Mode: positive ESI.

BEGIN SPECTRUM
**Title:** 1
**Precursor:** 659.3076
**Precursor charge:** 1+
[374.1846]=4 [430.1765]=6 [C25H24N3O4+]
[521.2198]=4 [531.1955]=3
[536.2410]=7 [551.2625]=7
[552.2725]=6 [563.2286]=83 [C33H31N4O5+ (C3H12O3 lost)]
[564.2311]=8 [565.2105]=4
[583.2907]=13 [C34H39N4O5+ (C2H4O3 lost)] [595.2523]=19 [C34H35N4O6+ (C2H8O2 lost)]
[609.2696]=6 [C35H37N4O6+ (CH6O2 lost)] [612.2559]=8
[613.2648]=5 [C34H37N4O7+ (C2H6O lost)] [627.2804]=100 [C35H39N4O7+ (CH4O lost)]
[628.2856]=7 [659.3059]=21 [C36H43N4O8+ (precursor)]
END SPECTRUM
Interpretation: Likely formula C36H42N4O8 ([M+H]+, ion C36H43N4O8+). Likely class: Tetrapyrroles and derivatives. (p = 0.93). It comes off at 4.9 min.
Candidates for C36H42N4O8 [M+H]+, with the chance of each: CCc1c(C)c2[nH]c1=Cc1[nH]c(c(C(=O)OC)c1C)C(CC(=O)OC)=C1NC(=Cc3[nH]c(c(C(=O)O)c3C)C=2)C(C)C1CCC(=O)OC (0.14); none of these (0.86)

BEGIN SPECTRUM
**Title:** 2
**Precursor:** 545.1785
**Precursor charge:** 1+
[81.0346]=12 [83.0491]=100 [C5H7O+]
[83.0990]=3 [139.0701]=8
[173.0946]=8 [C12H13O+] [180.0838]=6
[209.0573]=4 [223.1111]=3
[249.0932]=5 [267.1586]=9 [C15H23O4+]
[271.1549]=3 [291.1221]=11 [C16H19O5+]
[347.1448]=5 [C14H28KO7+] [349.2343]=5
[445.1466]=11 [467.2816]=4
[487.7408]=3 [545.1781]=38 [C26H34KO10+ (precursor)]
END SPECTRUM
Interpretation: Likely formula C26H34O10 ([M+K]+, ion C26H34KO10+). Likely class: Benzodioxoles. Another ion of the same compound would help confirm this. (p = 0.90). It comes off at 3.4 min.

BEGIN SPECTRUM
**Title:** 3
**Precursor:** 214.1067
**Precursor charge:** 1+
[41.0381]=18 [C3H5+] [43.0178]=13 [C2H3O+]
[45.0327]=13 [C2H5O+] [53.0378]=7 [C4H5+]
[59.0493]=11 [C3H7O+] [65.0379]=17 [C5H5+]
[66.0457]=14 [67.0540]=56 [C5H7+]
[72.9362]=9 [77.0379]=100 [C6H5+]
[78.0343]=15 [C5H4N+] [79.0545]=28 [C6H7+]
[80.0494]=7 [C5H6N+] [93.0565]=43 [C6H7N+•]
[94.0650]=53 [C6H8N+] [104.0501]=7 [C7H6N+]
[122.0598]=20 [C7H8NO+ (C3H8O3 lost)] [140.0719]=11
END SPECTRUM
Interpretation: Likely formula C10H15NO4 ([M+H]+, ion C10H16NO4+). (p = 0.93). It comes off at 1.4 min.
Candidates for C10H15NO4 [M+H]+, with the chance of each: kainic acid, C=C(C)C1CNC(C(=O)O)C1CC(=O)O (0.10); dimethyl 3-azabicyclo[3.2.0]heptane-1,5-dicarboxylate, COC(=O)C12CCC1(C(=O)OC)CNC2 (0.04); none of these (0.86)

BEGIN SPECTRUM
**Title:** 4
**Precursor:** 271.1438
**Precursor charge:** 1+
[85.0288]=4 [C4H5O2+] [87.0417]=2
[91.0545]=2 [C7H7+] [106.0651]=3 [C7H8N+]
[109.9916]=4 [188.9173]=3
[198.1281]=10 [C14H16N+ (C2H3NO2 lost)] [207.0772]=2
[212.0926]=2 [213.0994]=3
[225.1342]=3 [226.1224]=30 [C15H16NO+ (CH3NO lost)]
[227.1243]=4 [228.1371]=3 [C15H18NO+ (HNCO lost)]
[239.0887]=4 [243.1479]=9 [C15H19N2O+ (CO lost)]
[254.1169]=42 [C16H16NO2+ (NH3 lost)] [271.1436]=100 [C16H19N2O2+ (precursor)]
END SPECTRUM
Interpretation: Likely formula C16H18N2O2 ([M+H]+, ion C16H19N2O2+). (p = 0.88). It comes off at 1.1 min.

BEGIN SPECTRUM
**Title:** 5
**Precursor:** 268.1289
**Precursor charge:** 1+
[41.0381]=4 [C3H5+] [56.9639]=3
[84.0438]=6 [C4H6NO+] [101.0707]=8 [C4H9N2O+]
[130.0497]=24 [C5H8NO3+] [136.0594]=4 [C4H10NO4+]
[137.0652]=3 [139.0863]=16 [C7H11N2O+]
[162.0914]=5 [C10H12NO+] [177.1009]=7 [C10H13N2O+ (C2H5NO3 lost)]
[205.0964]=6 [C11H13N2O2+ (CH5NO2 lost)] [208.0970]=8 [C11H14NO3+ (CH4N2O lost)]
[222.1229]=9 [C11H16N3O2+ (CH2O2 lost)] [233.0902]=9 [C12H13N2O3+ (H2O + NH3 lost)]
[234.0926]=3 [250.1208]=3
[251.1023]=70 [C12H15N2O4+ (NH3 lost)] [268.1293]=100 [C12H18N3O4+ (precursor)]
END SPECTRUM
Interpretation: Likely formula C12H17N3O4 ([M+H]+, ion C12H18N3O4+). Likely class: Carboxylic acids and derivatives. (p = 0.84). It comes off at 0.7 min.

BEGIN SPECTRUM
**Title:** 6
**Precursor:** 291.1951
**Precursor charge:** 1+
[41.0378]=14 [C3H5+] [43.0173]=100 [C2H3O+]
[55.0532]=22 [C4H7+] [67.0536]=15 [C5H7+]
[71.0488]=7 [C4H7O+] [77.0375]=11 [C6H5+]
[79.0534]=38 [C6H7+] [81.0696]=11 [C6H9+]
[93.0700]=12 [C7H9+] [105.0698]=12 [C8H9+]
[107.0490]=12 [C7H7O+] [111.0802]=11 [C7H11O+]
[117.0688]=7 [C9H9+] [119.0861]=11 [C9H11+]
[122.0726]=10 [123.0792]=14 [C8H11O+]
[129.0697]=7 [C10H9+] [151.0739]=9 [C9H11O2+]
END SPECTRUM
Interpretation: Likely formula C18H26O3 ([M+H]+, ion C18H27O3+). (p = 0.97). It comes off at 1.9 min.

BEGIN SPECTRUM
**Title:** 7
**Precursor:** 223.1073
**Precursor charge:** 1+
[69.0340]=8 [C4H5O+] [82.0658]=4
[105.0708]=5 [C8H9+] [120.0446]=12 [C7H6NO+]
[134.0955]=6 [C9H12N+ (C2H3NO3 lost)] [137.0717]=9 [C7H9N2O+ (C4H6O2 lost)]
[138.0757]=5 [138.9742]=5
[149.0708]=4 [155.0033]=5
[162.0910]=63 [C10H12NO+ (CH3NO2 lost)] [175.0056]=4
[181.1184]=5 [183.0317]=5
[188.0722]=3 [192.0994]=4
[205.0968]=93 [C11H13N2O2+ (H2O lost)] [223.1073]=100 [C11H15N2O3+ (precursor)]
END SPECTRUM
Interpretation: Likely formula C11H14N2O3 ([M+H]+, ion C11H15N2O3+). (p = 0.84). It comes off at 1.2 min.

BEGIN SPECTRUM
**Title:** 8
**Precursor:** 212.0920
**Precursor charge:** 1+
[65.0369]=13 [67.0534]=15 [C5H7+]
[69.0681]=9 [91.0404]=12 [C6H5N+•]
[92.0493]=79 [C6H6N+] [93.0699]=11 [C7H9+]
[94.0424]=14 [95.0505]=26
[106.0643]=28 [C7H8N+] [107.0696]=19 [C4H11O3+]
[109.0650]=24 [C7H9O+] [119.0363]=13 [C7H5NO+•]
[120.0438]=100 [C7H6NO+ (C3H8O3 lost)] [124.0740]=36
[139.0747]=12 [C8H11O2+ (C2H3NO2 lost)] [152.0700]=49 [C8H10NO2+ (C2H4O2 lost)]
[162.0524]=12 [166.0862]=33 [C9H12NO2+ (CH2O2 lost)]
END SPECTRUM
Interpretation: Likely formula C10H13NO4 ([M+H]+, ion C10H14NO4+). (p = 0.95). It comes off at 1.5 min.
Candidates for C10H13NO4 [M+H]+, with the chance of each: dimethyl 2,7-dihydro-1H-azepine-3,6-dicarboxylate, COC(=O)C1=CC=C(C(=O)OC)CNC1 (0.16); dimethyl 4-methyl-1,4-dihydropyridine-3,5-dicarboxylate, COC(=O)C1=CNC=C(C(=O)OC)C1C (0.05); none of these (0.79)

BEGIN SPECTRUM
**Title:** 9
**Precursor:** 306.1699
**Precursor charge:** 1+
[85.0280]=19 [C4H5O2+] [101.0710]=2
[118.0643]=3 [131.0339]=2
[176.1429]=98 [C12H18N+] [176.2082]=2
[202.1576]=6 [C14H20N+] [288.1616]=4
[306.1700]=100 [C17H24NO4+ (precursor)]
END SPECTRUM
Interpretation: Ion formula C17H24NO4+; adduct and structure open. (p = 0.99). It comes off at 1.5 min.

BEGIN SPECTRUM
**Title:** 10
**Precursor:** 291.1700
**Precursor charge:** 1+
[44.0124]=82 [CH2NO+] [55.0174]=10 [C3H3O+]
[72.0441]=68 [C3H6NO+] [79.0536]=10 [C6H7+]
[118.0648]=100 [C8H8N+] [132.0794]=24 [C9H10N+]
[144.0793]=27 [C10H10N+] [146.0962]=47 [C10H12N+]
[148.1133]=10 [158.0959]=24 [C11H12N+]
[160.1104]=12 [172.1122]=12 [C12H14N+]
[176.1428]=81 [C12H18N+] [187.0867]=21 [C11H11N2O+]
[202.1592]=44 [C14H20N+ (C2H3NO3 lost)] [203.1132]=9
[217.1330]=9 [C13H17N2O+ (C3H6O2 lost)] [246.1449]=12
END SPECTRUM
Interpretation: Ion formula probably C16H23N2O3+. (p = 0.65). It comes off at 1.4 min.

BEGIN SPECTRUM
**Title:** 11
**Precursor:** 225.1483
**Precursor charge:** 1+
[43.0175]=100 [C2H3O+] [55.0535]=16 [C4H7+]
[67.0536]=17 [C5H7+] [71.0111]=17
[79.0536]=18 [C6H7+] [83.0844]=19 [C6H11+]
[91.0552]=23 [97.0646]=64 [C6H9O+]
[99.0430]=59 [C5H7O2+] [105.0320]=24
[105.0689]=43 [C8H9+] [107.0853]=21 [C8H11+]
[109.1007]=19 [C8H13+] [119.0857]=34 [C9H11+]
[120.9532]=18 [149.0960]=20 [C10H13O+ (C3H8O2 lost)]
[155.1078]=19 [182.0833]=19
END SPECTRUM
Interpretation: Likely formula C13H20O3 ([M+H]+, ion C13H21O3+). (p = 0.98). It comes off at 1.6 min.
Candidates for C13H20O3 [M+H]+, with the chance of each: CC(=O)C=CC12CC(O)CC(C)(C)C1(C)O2 (0.07); Annuionone C, CC(O)C=CC12OC1(C)CC(=O)CC2(C)C (0.04); 3-acetyl-4,4-dimethyl-2-(3-oxobutyl)cyclopentan-1-one, CC(=O)CCC1C(=O)CC(C)(C)C1C(C)=O (0.03); none of these (0.86)

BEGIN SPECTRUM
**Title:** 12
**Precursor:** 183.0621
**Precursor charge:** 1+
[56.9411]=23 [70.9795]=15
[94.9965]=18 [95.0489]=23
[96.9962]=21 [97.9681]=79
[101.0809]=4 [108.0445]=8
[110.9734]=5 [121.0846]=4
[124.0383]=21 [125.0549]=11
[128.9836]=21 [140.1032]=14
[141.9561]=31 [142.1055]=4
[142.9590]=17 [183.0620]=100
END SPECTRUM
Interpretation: Unknown. It comes off at 0.8 min.

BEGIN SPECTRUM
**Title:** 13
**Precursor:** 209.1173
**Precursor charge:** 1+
[41.0381]=5 [C3H5+] [57.0332]=7 [C3H5O+]
[65.0382]=16 [C5H5+] [77.0383]=8 [C6H5+]
[78.0467]=3 [79.0526]=4
[89.0383]=10 [C7H5+] [91.0536]=100 [C7H7+]
[91.0893]=3 [92.0612]=7
[105.0693]=26 [C8H9+] [106.0626]=3
[107.0848]=12 [C8H11+] [115.0555]=4
[134.0347]=2 [172.0062]=3
END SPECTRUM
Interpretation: Likely formula C12H16O3 ([M+H]+, ion C12H17O3+). Likely class: Benzene and substituted derivatives. (p = 0.98). It comes off at 1.7 min.

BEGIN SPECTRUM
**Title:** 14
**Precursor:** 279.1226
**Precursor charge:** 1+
[41.0378]=14 [C3H5+] [43.0173]=100 [C2H3O+]
[55.0177]=17 [C3H3O+] [91.0537]=44 [C7H7+]
[105.0700]=69 [C8H9+] [115.0532]=16 [C9H7+]
[117.0694]=26 [C9H9+] [119.0848]=21 [C9H11+]
[121.0646]=15 [C8H9O+] [128.0614]=86 [C10H8+•]
[129.0701]=95 [C10H9+] [130.0770]=72 [C10H10+•]
[133.0642]=18 [C9H9O+] [141.0699]=18 [C11H9+]
[143.0848]=20 [C11H11+] [144.0924]=16 [C11H12+•]
[145.1006]=35 [C11H13+] [158.0712]=20
END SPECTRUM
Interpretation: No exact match. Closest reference: Inulicin, C=C1C(=O)OC2CC(C)=C(C(C)CCCOC(C)=O)C(O)C12 ([M+H]+ 309.1697), shifted by -30.0470 (-C2H6). Formula C15H18O5, [M+H]+. The link is tentative. It comes off at 2.0 min.

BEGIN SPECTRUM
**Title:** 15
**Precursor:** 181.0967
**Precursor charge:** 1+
[44.0490]=6 [C2H6N+] [67.0534]=5 [C5H7+]
[81.0318]=2 [91.0537]=2 [C7H7+ (C2H6N2O2 lost)]
[92.0487]=7 [C6H6N+ (C3H7NO2 lost)] [93.0687]=1 [C7H9+ (C2H4N2O2 lost)]
[94.0648]=2 [C6H8N+ (C3H5NO2 lost)] [99.9799]=1
[108.0802]=4 [C7H10N+ (C2H3NO2 lost)] [109.0273]=2 [C6H5O2+ (C3H8N2 lost)]
[120.0441]=13 [C7H6NO+ (C2H7NO lost)] [120.0822]=2
[135.0903]=3 [C8H11N2+ (CH2O2 lost)] [137.0702]=2 [C7H9N2O+ (C2H4O lost)]
[163.0864]=29 [C9H11N2O+ (H2O lost)] [163.1357]=2
[164.0713]=6 [C9H10NO2+ (NH3 lost)] [181.0968]=100 [C9H13N2O2+ (precursor)]
END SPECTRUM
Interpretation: Ion formula C9H13N2O2+; adduct and structure open. (p = 1.00). It comes off at 0.7 min.

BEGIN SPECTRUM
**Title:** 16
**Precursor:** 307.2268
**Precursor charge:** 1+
[55.0170]=28 [C3H3O+] [55.0529]=18 [C4H7+]
[67.0539]=21 [C5H7+] [69.0701]=14 [C5H9+]
[79.0539]=30 [C6H7+] [81.0695]=17 [C6H9+]
[91.0542]=22 [C7H7+] [93.0696]=15 [C7H9+]
[97.0648]=16 [C6H9O+] [97.1009]=28 [C7H13+]
[105.0698]=30 [C8H9+] [107.0852]=100 [C8H11+]
[119.0847]=26 [C9H11+] [125.0960]=39 [C8H13O+]
[133.1006]=24 [C10H13+] [147.1164]=23 [C11H15+]
[149.0962]=24 [C10H13O+] [275.1982]=32 [C18H27O2+ (CH4O lost)]
END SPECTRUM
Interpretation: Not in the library, but it fragments like FA 18:4;O offset by +14.0157 = +CH2. Ion C19H31O3+, neutral C19H30O3. Reads as one more CH2 (methylated form or homolog). The scaffold is a hypothesis. It comes off at 2.9 min.

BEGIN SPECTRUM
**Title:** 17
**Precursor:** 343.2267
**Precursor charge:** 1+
[43.0173]=100 [C2H3O+] [55.0541]=37 [C4H7+]
[57.0691]=23 [C4H9+] [67.0538]=62 [C5H7+]
[77.0381]=31 [C6H5+] [79.0534]=35 [C6H7+]
[91.0539]=56 [C7H7+] [93.0694]=66 [C7H9+]
[95.0487]=50 [C6H7O+] [95.0851]=76 [C7H11+]
[97.0639]=26 [C6H9O+] [105.0692]=65 [C8H9+]
[107.0854]=35 [C8H11+] [117.0687]=25 [C9H9+]
[119.0850]=32 [C9H11+] [123.0798]=27 [C8H11O+]
[130.0769]=30 [C10H10+•] [145.1023]=29
END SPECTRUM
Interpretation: Ion formula C22H31O3+; adduct and structure open. (p = 1.00). It comes off at 2.5 min.

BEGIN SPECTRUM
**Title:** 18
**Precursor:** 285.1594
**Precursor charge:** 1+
[209.1201]=2 [213.1013]=2
[225.1125]=9 [C15H15NO+•] [226.1438]=2
[227.1165]=4 [C14H15N2O+ (C3H6O lost)] [240.1375]=39 [C16H18NO+ (CH3NO lost)]
[241.1318]=2 [242.1403]=15 [C15H18N2O+•]
[243.1400]=1 [244.1346]=2
[253.1057]=2 [255.1101]=4
[257.1645]=69 [C16H21N2O+ (CO lost)] [268.1308]=3 [C17H18NO2+ (NH3 lost)]
[270.1339]=6 [285.1594]=100 [C17H21N2O2+ (precursor)]
END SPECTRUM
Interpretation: Likely formula C17H20N2O2 ([M+H]+, ion C17H21N2O2+). (p = 0.72). It comes off at 3.9 min.

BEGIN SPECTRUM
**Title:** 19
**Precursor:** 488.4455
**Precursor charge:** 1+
[57.0698]=15 [C4H9+] [69.0692]=3
[71.0850]=13 [C5H11+] [78.0412]=3
[91.0535]=4 [95.0852]=7 [C7H11+]
[121.0645]=100 [C8H9O+] [121.1067]=4
[197.1899]=3
END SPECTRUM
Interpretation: Ion formula C32H58NO2+; adduct and structure open. (p = 1.00). It comes off at 7.3 min.

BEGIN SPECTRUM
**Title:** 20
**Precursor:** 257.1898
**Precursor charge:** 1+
[43.0173]=37 [C2H3O+] [83.0490]=14 [C5H7O+]
[93.0707]=26 [C7H9+] [95.0859]=14 [C7H11+]
[105.0709]=14 [119.0849]=41 [C9H11+]
[121.1012]=100 [C9H13+] [133.1007]=14 [C10H13+]
[135.0791]=49 [C9H11O+] [159.0825]=26
[160.1253]=14 [C12H16+•] [169.0997]=17 [C13H13+ (C5H12O lost)]
[173.1312]=25 [C13H17+ (C5H8O lost)] [177.1275]=36 [C12H17O+ (C6H8 lost)]
[199.1475]=40 [C15H19+ (C3H6O lost)] [215.1423]=18 [C15H19O+ (C3H6 lost)]
[239.1802]=34 [C18H23+ (H2O lost)] [257.1895]=36 [C18H25O+ (precursor)]
END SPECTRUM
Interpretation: Ion formula C18H25O+; adduct and structure open. (p = 0.99). It comes off at 2.2 min.

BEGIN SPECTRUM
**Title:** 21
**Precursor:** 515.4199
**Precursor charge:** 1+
[111.1157]=6 [C8H15+] [148.0758]=35 [C9H10NO+]
[158.0592]=10 [C10H8NO+] [159.0615]=14
[159.8070]=4 [172.1379]=8
[177.0746]=14 [193.0954]=5 [C10H13N2O2+]
[221.2251]=4 [C16H29+] [394.3683]=63 [C25H48NO2+]
[395.3768]=6 [469.4120]=12 [C31H53N2O+ (CH2O2 lost)]
[487.4266]=100 [C31H55N2O2+ (CO lost)] [487.5371]=4
[488.4359]=5 [491.2633]=5
[497.4068]=14 [C32H53N2O2+ (H2O lost)] [515.4188]=43 [C32H55N2O3+ (precursor)]
END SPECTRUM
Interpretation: Likely formula C32H54N2O3 ([M+H]+, ion C32H55N2O3+). (p = 0.95). It comes off at 6.9 min.
Candidates for C32H54N2O3 [M+H]+, with the chance of each: CCCCCCCCCCCCCCCCCCCCCC(=O)NCCc1c[nH]c2ccc(O)c(O)c12 (in silico) (0.15); CCCCCCCCCCCCCCCCCCCCCC(=O)NCCc1c[nH]c2cc(O)c(O)cc12 (in silico) (0.05); none of these (0.80)

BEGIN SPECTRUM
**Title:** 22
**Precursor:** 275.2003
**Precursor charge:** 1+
[43.0177]=68 [C2H3O+] [85.0649]=34 [C5H9O+]
[95.0862]=29 [C7H11+] [107.0852]=20 [C8H11+]
[109.0642]=22 [C7H9O+] [119.0858]=17 [C9H11+]
[121.0999]=33 [C9H13+] [133.1005]=31 [C10H13+]
[159.1157]=47 [C12H15+] [173.1321]=100 [C13H17+]
[183.1156]=36 [187.1471]=35 [C14H19+ (C4H8O2 lost)]
[197.1322]=21 [C15H17+ (C3H10O2 lost)] [199.1467]=27 [C15H19+ (C3H8O2 lost)]
[201.1274]=18 [C14H17O+ (C4H10O lost)] [213.1635]=37 [C16H21+ (C2H6O2 lost)]
[239.1782]=24 [C18H23+ (2 H2O lost)] [257.1908]=26 [C18H25O+ (H2O lost)]
END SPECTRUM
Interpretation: Ion formula C18H27O2+; adduct and structure open. (p = 1.00). It comes off at 2.2 min.

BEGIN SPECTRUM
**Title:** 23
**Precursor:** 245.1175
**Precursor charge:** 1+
[43.0172]=28 [85.0276]=13
[105.0694]=17 [C8H9+] [129.0692]=15 [C10H9+]
[131.0847]=15 [C10H11+] [133.1007]=42 [C10H13+]
[141.0693]=37 [C11H9+] [142.0774]=100 [C11H10+•]
[143.0852]=11 [C11H11+] [145.1002]=16 [C11H13+]
[155.0850]=13 [C12H11+ (C3H6O3 lost)] [156.0927]=84 [C12H12+•]
[157.1008]=94 [C12H13+ (C3H4O3 lost)] [166.0772]=15 [C13H10+•]
[171.1167]=25 [C13H15+ (C2H2O3 lost)] [181.1007]=45 [C14H13+ (CH2O2 + H2O lost)]
[199.1118]=13 [C14H15O+ (CH2O2 lost)] [227.1055]=11
END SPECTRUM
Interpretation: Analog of Pterosin A (Cc1cc2c(c(C)c1CCO)C(=O)C(C)(CO)C2); mass difference -4.0313, -H4. Ion C15H17O3+, neutral C15H16O3. The scaffold is a hypothesis. It comes off at 2.8 min.

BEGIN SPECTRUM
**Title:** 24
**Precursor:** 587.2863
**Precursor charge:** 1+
[211.1223]=8 [C14H15N2+] [239.1171]=23 [C15H15N2O+]
[240.1235]=9 [C12H18NO4+] [251.1169]=8 [C16H15N2O+]
[253.1318]=27 [C16H17N2O+] [305.1623]=10 [C20H21N2O+]
[317.1508]=12 [329.1629]=15 [C22H21N2O+]
[331.1674]=47 [C23H23O2+] [344.1724]=12
[346.1902]=100 [C22H24N3O+] [347.1965]=8
[375.1582]=17 [C24H23O4+] [390.1801]=32 [C23H24N3O3+]
[467.2052]=13 [C28H27N4O3+] [513.2476]=12 [C30H33N4O4+ (C3H6O2 lost)]
[522.2265]=10 [539.2272]=24 [C31H31N4O5+ (C2H8O lost)]
END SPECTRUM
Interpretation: Likely formula C33H38N4O6 ([M+H]+, ion C33H39N4O6+). Likely class: Tetrapyrroles and derivatives. (p = 0.91). It comes off at 4.0 min.
Candidates for C33H38N4O6 [M+H]+, with the chance of each: CCC1=C(C)C(=Cc2[nH]c(C=C3N=C(C=C4NC(=O)C(C)=C4CC)C(C)=C3CCC(=O)O)c(CCC(=O)O)c2C)NC1=O (0.07); CCC1=C(C)C(=O)NC1=CC1=NC(=Cc2[nH]c(C=C3NC(=O)C(C)=C3CC)c(C)c2CCC(=O)O)C(CCC(=O)O)=C1C (0.05); none of these (0.88)

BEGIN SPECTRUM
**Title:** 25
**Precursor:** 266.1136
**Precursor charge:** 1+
[65.0381]=8 [C5H5+] [67.0549]=10 [C5H7+]
[84.0446]=34 [C4H6NO+] [85.0280]=10 [C4H5O2+]
[92.0495]=9 [C6H6N+] [120.0446]=14 [C7H6NO+]
[130.0491]=100 [C5H8NO3+] [137.0699]=61 [C7H9N2O+]
[138.0542]=9 [C7H8NO2+] [138.0724]=6
[160.0752]=36 [C10H10NO+] [175.0865]=57 [C10H11N2O+ (C2H5NO3 lost)]
[203.0811]=38 [C11H11N2O2+ (CH5NO2 lost)] [205.0974]=7 [C11H13N2O2+ (CH3NO2 lost)]
[221.0925]=14 [C11H13N2O3+ (CH3NO lost)] [222.1193]=6
[231.0765]=8 [C12H11N2O3+ (H2O + NH3 lost)] [249.0870]=26 [C12H13N2O4+ (NH3 lost)]
END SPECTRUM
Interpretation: Ion formula C12H16N3O4+; adduct and structure open. Likely class: Carboxylic acids and derivatives. (p = 0.91). It comes off at 0.7 min.

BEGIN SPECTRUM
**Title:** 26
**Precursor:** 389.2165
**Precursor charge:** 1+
[43.0170]=29 [C2H3O+] [55.0530]=28 [C4H7+]
[69.0327]=27 [C4H5O+] [81.0690]=32 [C6H9+]
[83.0850]=19 [C6H11+] [85.0279]=41 [C4H5O2+]
[91.0525]=28 [95.0844]=29 [C7H11+]
[105.0708]=19 [107.0848]=57 [C8H11+]
[109.1009]=40 [C8H13+] [111.0796]=47 [C7H11O+]
[125.0954]=68 [C8H13O+] [133.1047]=20
[137.0950]=21 [C9H13O+] [149.0956]=100 [C10H13O+]
[225.0987]=18 [240.1151]=31 [C16H16O2+•]
END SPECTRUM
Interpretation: Likely formula C19H32O8 ([M+H]+, ion C19H33O8+). (p = 0.97). It comes off at 1.4 min.

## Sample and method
Species: Thapsia garganica
Preparation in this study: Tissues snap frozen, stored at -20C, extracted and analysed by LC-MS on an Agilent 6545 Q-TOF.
Data set: Thapsia Chemical Defense
